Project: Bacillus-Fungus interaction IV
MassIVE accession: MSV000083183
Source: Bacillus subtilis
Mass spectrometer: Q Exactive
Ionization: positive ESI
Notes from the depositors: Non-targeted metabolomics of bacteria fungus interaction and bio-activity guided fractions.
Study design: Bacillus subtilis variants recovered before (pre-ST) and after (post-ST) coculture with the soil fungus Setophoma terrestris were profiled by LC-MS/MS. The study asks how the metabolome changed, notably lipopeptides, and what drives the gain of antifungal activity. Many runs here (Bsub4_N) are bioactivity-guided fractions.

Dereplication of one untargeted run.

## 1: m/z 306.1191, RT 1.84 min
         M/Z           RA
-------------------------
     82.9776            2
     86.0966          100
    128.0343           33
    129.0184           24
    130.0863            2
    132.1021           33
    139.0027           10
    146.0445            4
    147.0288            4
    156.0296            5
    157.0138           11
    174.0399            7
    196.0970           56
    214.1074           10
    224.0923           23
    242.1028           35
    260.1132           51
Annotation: The ion is C12H20NO8+. Class: Carboxylic acids and derivatives. Confidence 1.00.
Peak assignments: 86.0966: C5H12N+; 128.0343: C5H6NO3+; 129.0184: C5H5O4+; 132.1021: C6H14NO2+; 156.0296: C6H6NO4+; 157.0138: C6H5O5+; 174.0399: C6H8NO5+; 196.0970: C10H14NO3+; 214.1074: C10H16NO4+; 224.0923: C11H14NO4+; 242.1028: C11H16NO5+; 260.1132: C11H18NO6+

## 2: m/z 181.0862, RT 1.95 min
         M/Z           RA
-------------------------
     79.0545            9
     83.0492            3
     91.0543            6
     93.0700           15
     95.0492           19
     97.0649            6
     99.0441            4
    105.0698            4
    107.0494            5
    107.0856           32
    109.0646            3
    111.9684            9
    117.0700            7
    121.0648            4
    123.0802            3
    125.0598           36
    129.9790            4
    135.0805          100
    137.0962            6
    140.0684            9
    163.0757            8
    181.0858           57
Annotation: The ion is C10H13O3+. Confidence 0.99.
Peak assignments: 79.0545: C6H7+; 91.0543: C7H7+; 93.0700: C7H9+; 95.0492: C6H7O+; 97.0649: C6H9O+; 105.0698: C8H9+; 107.0494: C7H7O+; 107.0856: C8H11+; 117.0700: C9H9+; 125.0598: C7H9O2+; 135.0805: C9H11O+; 137.0962: C9H13O+; 163.0757: C10H11O2+; 181.0858: C10H13O3+ precursor

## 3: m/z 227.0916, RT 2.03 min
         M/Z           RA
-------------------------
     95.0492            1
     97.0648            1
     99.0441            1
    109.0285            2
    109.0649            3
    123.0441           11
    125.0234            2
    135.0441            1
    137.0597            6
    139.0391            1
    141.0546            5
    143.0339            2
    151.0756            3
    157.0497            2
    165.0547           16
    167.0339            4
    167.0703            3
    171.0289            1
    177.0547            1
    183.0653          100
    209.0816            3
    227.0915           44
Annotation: The ion is C11H15O5+. Confidence 1.00.
Peak assignments: 123.0441: C7H7O2+; 137.0597: C8H9O2+; 141.0546: C7H9O3+; 165.0547: C9H9O3+; 167.0339: C8H7O4+; 183.0653: C9H11O4+; 227.0915: C11H15O5+ precursor

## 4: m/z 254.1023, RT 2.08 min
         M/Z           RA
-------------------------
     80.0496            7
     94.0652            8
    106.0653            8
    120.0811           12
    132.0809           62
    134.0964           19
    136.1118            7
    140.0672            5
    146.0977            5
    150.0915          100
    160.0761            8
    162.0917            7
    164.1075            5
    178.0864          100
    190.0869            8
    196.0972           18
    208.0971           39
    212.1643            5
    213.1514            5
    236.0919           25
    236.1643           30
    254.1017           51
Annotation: Likely formula C12H15NO5 ([M+H]+, ion C12H16NO5+). Confidence 0.92.
Peak assignments: 80.0496: C5H6N+; 94.0652: C6H8N+; 106.0653: C7H8N+; 120.0811: C8H10N+; 132.0809: C9H10N+; 134.0964: C9H12N+; 136.1118: C9H14N+; 146.0977: C10H12N+; 150.0915: C9H12NO+; 160.0761: C10H10NO+; 162.0917: C10H12NO+; 164.1075: C10H14NO+; 178.0864: C10H12NO2+; 190.0869: C11H12NO2+; 196.0972: C10H14NO3+; 208.0971: C11H14NO3+; 236.0919: C12H14NO4+; 254.1017: C12H16NO5+ precursor
Ranked candidates for C12H15NO5 [M+H]+: 0.12 C=CC1C2=C(COC1OCC(=O)O)C(=O)NCC2 (in silico); 0.88 something else

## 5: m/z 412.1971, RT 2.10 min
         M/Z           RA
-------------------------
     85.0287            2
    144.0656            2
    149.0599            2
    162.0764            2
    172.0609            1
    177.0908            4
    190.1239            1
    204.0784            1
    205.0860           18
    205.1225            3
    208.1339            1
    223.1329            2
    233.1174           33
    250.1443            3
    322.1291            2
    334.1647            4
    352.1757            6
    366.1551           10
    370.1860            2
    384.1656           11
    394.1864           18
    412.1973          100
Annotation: Level 4: C20H29NO8 | [M+H]+.
Peak assignments: 85.0287: C4H5O2+; 144.0656: C6H10NO3+; 149.0599: C9H9O2+; 162.0764: C6H12NO4+; 177.0908: C11H13O2+; 205.0860: C12H13O3+; 205.1225: C13H17O2+; 208.1339: C12H18NO2+; 223.1329: C13H19O3+; 233.1174: C14H17O3+; 250.1443: C14H20NO3+; 322.1291: C16H20NO6+; 334.1647: C18H24NO5+; 352.1757: C18H26NO6+; 366.1551: C18H24NO7+; 370.1860: C18H28NO7+; 384.1656: C18H26NO8+; 394.1864: C20H28NO7+; 412.1973: C20H30NO8+ precursor

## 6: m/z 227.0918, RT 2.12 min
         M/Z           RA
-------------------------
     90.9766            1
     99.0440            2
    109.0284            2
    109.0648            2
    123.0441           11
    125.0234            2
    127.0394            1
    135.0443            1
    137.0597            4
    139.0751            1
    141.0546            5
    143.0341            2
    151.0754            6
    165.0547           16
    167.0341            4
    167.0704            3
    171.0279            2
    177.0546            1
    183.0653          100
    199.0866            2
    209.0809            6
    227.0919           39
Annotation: The ion is C11H15O5+. Confidence 1.00.
Peak assignments: 123.0441: C7H7O2+; 137.0597: C8H9O2+; 141.0546: C7H9O3+; 151.0754: C9H11O2+; 165.0547: C9H9O3+; 167.0341: C8H7O4+; 183.0653: C9H11O4+; 209.0809: C11H13O4+; 227.0919: C11H15O5+ precursor

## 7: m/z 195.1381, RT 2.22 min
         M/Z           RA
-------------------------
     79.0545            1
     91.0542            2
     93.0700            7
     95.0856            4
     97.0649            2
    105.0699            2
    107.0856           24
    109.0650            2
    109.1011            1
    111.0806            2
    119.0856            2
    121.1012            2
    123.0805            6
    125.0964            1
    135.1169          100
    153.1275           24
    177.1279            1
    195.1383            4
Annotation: The ion is C12H19O2+. Confidence 1.00.
Peak assignments: 93.0700: C7H9+; 107.0856: C8H11+; 123.0805: C8H11O+; 135.1169: C10H15+; 153.1275: C10H17O+; 195.1383: C12H19O2+ precursor

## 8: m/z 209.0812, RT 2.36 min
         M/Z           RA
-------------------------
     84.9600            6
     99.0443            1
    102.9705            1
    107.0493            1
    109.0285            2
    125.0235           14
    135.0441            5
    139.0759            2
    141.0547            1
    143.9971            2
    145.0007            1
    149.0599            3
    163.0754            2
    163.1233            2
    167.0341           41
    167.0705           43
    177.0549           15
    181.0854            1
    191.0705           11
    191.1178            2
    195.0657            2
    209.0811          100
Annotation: The ion is C11H13O4+. Confidence 1.00.
Peak assignments: 125.0235: C6H5O3+; 135.0441: C8H7O2+; 139.0759: C8H11O2+; 149.0599: C9H9O2+; 167.0341: C8H7O4+; 167.0705: C9H11O3+; 177.0549: C10H9O3+; 191.0705: C11H11O3+; 209.0811: C11H13O4+ precursor

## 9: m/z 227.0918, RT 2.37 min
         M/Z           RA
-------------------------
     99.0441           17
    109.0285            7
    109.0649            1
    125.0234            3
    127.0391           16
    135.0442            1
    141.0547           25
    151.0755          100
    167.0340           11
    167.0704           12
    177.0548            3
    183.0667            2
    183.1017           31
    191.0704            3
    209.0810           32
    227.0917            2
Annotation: Likely formula C11H14O5 ([M+H]+, ion C11H15O5+). Confidence 0.88.
Peak assignments: 99.0441: C5H7O2+; 109.0285: C6H5O2+; 127.0391: C6H7O3+; 141.0547: C7H9O3+; 151.0755: C9H11O2+; 167.0340: C8H7O4+; 167.0704: C9H11O3+; 183.1017: C10H15O3+; 209.0810: C11H13O4+; 227.0917: C11H15O5+ precursor
Ranked candidates for C11H14O5 [M+H]+: 0.18 COC1=CC(=O)OC2(C)OCC(C)C(O)=C12; 0.11 Sarracenin, COC(=O)C1=COC2OC3CC1C2C(C)O3; 0.06 COC(=O)C1=COC2OC3OC(C)CC2C13; 0.03 COC(=O)C1=COC(C)C2COC(=O)CC12; 0.62 something else

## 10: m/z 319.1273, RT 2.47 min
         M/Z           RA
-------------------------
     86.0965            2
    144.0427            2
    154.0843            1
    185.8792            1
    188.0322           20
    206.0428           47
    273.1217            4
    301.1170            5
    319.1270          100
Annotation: Likely formula C14H20N2O5 ([M+Na]+, ion C14H20N2NaO5+). Class: Carboxylic acids and derivatives. Confidence 0.96.
Peak assignments: 144.0427: C7H7NNaO+; 188.0322: C8H7NNaO3+; 206.0428: C8H9NNaO4+; 273.1217: C13H18N2NaO3+; 301.1170: C14H18N2NaO4+; 319.1270: C14H20N2NaO5+ precursor
Ranked candidates for C14H20N2O5 [M+Na]+: 0.06 CCC(C)C(NC(=O)CCCN1C(=O)C=CC1=O)C(=O)O (in silico); 0.05 CC(C)CC(NC(=O)CCCN1C(=O)C=CC1=O)C(=O)O (in silico); 0.89 something else

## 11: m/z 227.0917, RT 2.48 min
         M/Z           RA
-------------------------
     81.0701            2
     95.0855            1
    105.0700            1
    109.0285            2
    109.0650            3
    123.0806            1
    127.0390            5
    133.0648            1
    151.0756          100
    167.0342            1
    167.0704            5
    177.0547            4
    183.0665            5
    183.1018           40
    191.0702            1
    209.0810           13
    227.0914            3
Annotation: Likely formula C11H14O5 ([M+H]+, ion C11H15O5+). Confidence 0.88.
Peak assignments: 127.0390: C6H7O3+; 151.0756: C9H11O2+; 167.0704: C9H11O3+; 177.0547: C10H9O3+; 183.0665: C9H11O4+; 183.1018: C10H15O3+; 209.0810: C11H13O4+; 227.0914: C11H15O5+ precursor
Ranked candidates for C11H14O5 [M+H]+: 0.18 COC1=CC(=O)OC2(C)OCC(C)C(O)=C12; 0.11 Sarracenin, COC(=O)C1=COC2OC3CC1C2C(C)O3; 0.06 COC(=O)C1=COC2OC3OC(C)CC2C13; 0.03 COC(=O)C1=COC(C)C2COC(=O)CC12; 0.62 something else

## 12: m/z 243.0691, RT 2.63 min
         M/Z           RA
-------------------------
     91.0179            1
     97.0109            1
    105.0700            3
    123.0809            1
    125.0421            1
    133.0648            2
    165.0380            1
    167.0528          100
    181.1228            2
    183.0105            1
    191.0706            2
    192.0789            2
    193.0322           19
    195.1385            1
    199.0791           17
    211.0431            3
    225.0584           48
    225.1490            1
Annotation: Likely formula C11H14O4S ([M+H]+, ion C11H15O4S+). Confidence 0.99.
Peak assignments: 167.0528: C9H11OS+; 193.0322: C10H9O2S+; 199.0791: C10H15O2S+; 225.0584: C11H13O3S+
Ranked candidates for C11H14O4S [M+H]+: 0.44 COC(=CC(=O)O)C1=C(C)SC(C)CC1=O; 0.18 COC(=CC(=O)O)C1=C(C)SC(=O)CC1C; 0.03 3,4-diethyl-5-methoxycarbonylthiophene-2-carboxylic acid, CCc1c(C(=O)O)sc(C(=O)OC)c1CC; 0.35 something else
